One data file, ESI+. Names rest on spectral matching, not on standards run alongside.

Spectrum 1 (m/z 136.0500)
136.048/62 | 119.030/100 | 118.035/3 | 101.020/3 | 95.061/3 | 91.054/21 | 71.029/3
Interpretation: Not annotated. Eluted at 14 s.

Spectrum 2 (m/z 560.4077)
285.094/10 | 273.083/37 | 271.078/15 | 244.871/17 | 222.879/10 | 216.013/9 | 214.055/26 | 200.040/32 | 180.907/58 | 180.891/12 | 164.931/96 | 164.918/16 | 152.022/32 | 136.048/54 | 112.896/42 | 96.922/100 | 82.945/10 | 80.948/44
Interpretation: No annotation. Eluted at 17 s.

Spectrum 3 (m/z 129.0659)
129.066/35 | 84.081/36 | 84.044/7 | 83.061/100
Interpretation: Composition C5H9N2O2+; not identified further. (p = 1.00). Eluted at 17 s.
Peaks:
83.061 C4H7N2+ (loss of CH2O2)
84.044 C4H6NO+ (loss of CH3NO)
129.066 C5H9N2O2+ (precursor)
Candidates, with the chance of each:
Glutamine, NC(=O)CCC(N)C(=O)O as [M+H-H2O]+ (0.30)
2-Amino-4-cyanobutanoic acid, N#CCCC(N)C(=O)O as [M+H]+ (0.17)
5-amino-3,4-dihydro-2H-pyrrole-2-carboxylic acid, NC1=NC(C(=O)O)CC1 as [M+H]+ (0.06)
not listed (0.47)

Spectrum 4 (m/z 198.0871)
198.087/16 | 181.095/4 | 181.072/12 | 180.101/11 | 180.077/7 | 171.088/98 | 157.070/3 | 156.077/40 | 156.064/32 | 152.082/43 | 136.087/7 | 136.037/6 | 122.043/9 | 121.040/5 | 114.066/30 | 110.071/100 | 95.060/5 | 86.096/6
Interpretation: Level 2: N-Acetylhistidine | C8H11N3O3 | [M+H]+ | CC(=O)NC(Cc1c[nH]cn1)C(=O)O. Eluted at 20 s.
Peaks:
86.096 C5H12N+
95.060 C5H7N2+
110.071 C5H8N3+ histidine immonium
114.066 C4H8N3O+ (loss of C4H4O2)
121.040 C6H5N2O+ (loss of C2H7NO2)
136.087 C7H10N3+ (loss of CH2O3)
152.082 C7H10N3O+ (loss of CH2O2)
156.077 C6H10N3O2+ (loss of C2H2O)
180.077 C8H10N3O2+ (loss of H2O)
198.087 C8H12N3O3+ (precursor)

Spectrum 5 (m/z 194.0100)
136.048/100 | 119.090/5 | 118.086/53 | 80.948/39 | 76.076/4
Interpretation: No confident match or formula. Eluted at 18 s.

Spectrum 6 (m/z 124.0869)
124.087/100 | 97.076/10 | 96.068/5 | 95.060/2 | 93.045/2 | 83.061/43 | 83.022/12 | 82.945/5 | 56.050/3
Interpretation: Composition C6H10N3+; not identified further. (p = 1.00). Eluted at 15 s.
Peaks:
56.050 C3H6N+ (loss of C3H4N2)
83.061 C4H7N2+ (loss of C2H3N)
95.060 C5H7N2+ (loss of CH3N)
97.076 C5H9N2+ (loss of HCN)
124.087 C6H10N3+ (precursor)

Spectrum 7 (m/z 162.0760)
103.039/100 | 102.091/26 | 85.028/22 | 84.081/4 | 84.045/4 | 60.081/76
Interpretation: Composition C6H12NO4+; not identified further. (p = 1.00). Eluted at 15 s.
Peaks:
60.081 C3H10N+
85.028 C4H5O2+ (loss of C2H7NO2)
103.039 C4H7O3+ (loss of C2H5NO)

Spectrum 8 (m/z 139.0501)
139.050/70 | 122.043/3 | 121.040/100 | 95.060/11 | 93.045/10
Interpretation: C6H6N2O2, seen as [M+H]+. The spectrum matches Urocanic acid, C(=CC(=O)O)c1cnc[nH]1 (MSI level 2). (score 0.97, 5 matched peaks). Eluted at 20 s.
Peaks:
93.045 C5H5N2+ (loss of CH2O2)
95.060 C5H7N2+ (loss of CO2)
121.040 C6H5N2O+ (loss of H2O)
139.050 C6H7N2O2+ (precursor)

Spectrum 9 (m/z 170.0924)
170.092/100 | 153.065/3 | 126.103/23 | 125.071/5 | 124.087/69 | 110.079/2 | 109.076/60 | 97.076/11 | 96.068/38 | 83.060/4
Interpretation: Composition C7H12N3O2+; not identified further. Likely class: Carboxylic acids and derivatives. Possibly formed in the source. (p = 1.00). Eluted at 14 s.
Peaks:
83.060 C4H7N2+ (loss of C3H5NO2)
97.076 C5H9N2+ (loss of C2H3NO2)
109.076 C6H9N2+ (loss of CH3NO2)
124.087 C6H10N3+ (loss of CH2O2)
125.071 C6H9N2O+ (loss of CH3NO)
126.103 C6H12N3+ (loss of CO2)
170.092 C7H12N3O2+ (precursor)

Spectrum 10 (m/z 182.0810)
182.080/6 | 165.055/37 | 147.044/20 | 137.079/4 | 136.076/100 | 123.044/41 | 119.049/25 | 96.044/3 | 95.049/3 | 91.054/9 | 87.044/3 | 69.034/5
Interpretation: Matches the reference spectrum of Tyrosine. Formula C9H11NO3, ion [M+H]+, structure c1cc(O)ccc1CC(N)C(=O)O. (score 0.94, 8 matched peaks). Eluted at 20 s.
Peaks:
91.054 C7H7+ (loss of C2H5NO3)
95.049 C6H7O+ (loss of C3H5NO2)
119.049 C8H7O+ (loss of CH5NO2)
123.044 C7H7O2+ (loss of C2H5NO)
136.076 C8H10NO+ (loss of CH2O2)
147.044 C9H7O2+ (loss of H2O + NH3)
165.055 C9H9O3+ (loss of NH3)
182.080 C9H12NO3+ (precursor)

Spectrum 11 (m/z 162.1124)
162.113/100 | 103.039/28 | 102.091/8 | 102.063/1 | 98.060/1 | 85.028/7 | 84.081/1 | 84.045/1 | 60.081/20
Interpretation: Composition C7H16NO3+; not identified further. (p = 1.00). Eluted at 16 s.
Peaks:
60.081 C3H10N+
85.028 C4H5O2+ (loss of C3H11NO)
102.091 C5H12NO+ (loss of C2H4O2)
103.039 C4H7O3+ (loss of C3H9N)
162.113 C7H16NO3+ (precursor)

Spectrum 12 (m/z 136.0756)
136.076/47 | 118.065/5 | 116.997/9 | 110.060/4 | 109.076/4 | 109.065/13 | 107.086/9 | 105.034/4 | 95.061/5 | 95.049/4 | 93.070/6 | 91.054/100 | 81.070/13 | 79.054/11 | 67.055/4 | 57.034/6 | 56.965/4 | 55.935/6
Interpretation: Composition C8H10NO+; not identified further. (p = 1.00). Eluted at 10 s.
Peaks:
57.034 C3H5O+ (loss of C5H5N)
79.054 C6H7+ (loss of C2H3NO)
81.070 C6H9+ (loss of C2HNO)
91.054 C7H7+ (loss of CH3NO)
93.070 C7H9+ (loss of HNCO)
109.065 C7H9O+ (loss of HCN)
118.065 C8H8N+ (loss of H2O)
136.076 C8H10NO+ (precursor)

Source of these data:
Organism: Homo sapiens
Mass spectrometer: Q Exactive
Preparation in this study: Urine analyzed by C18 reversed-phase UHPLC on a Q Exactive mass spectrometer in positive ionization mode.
Material: urine
Method: C18 RP-UHPLC positive mode, Q Exactive
Clinical group: healthy
Data set: SEED Grants - - Urine
Tags: GNPS, Urine, SEED Grants, Metabolomics
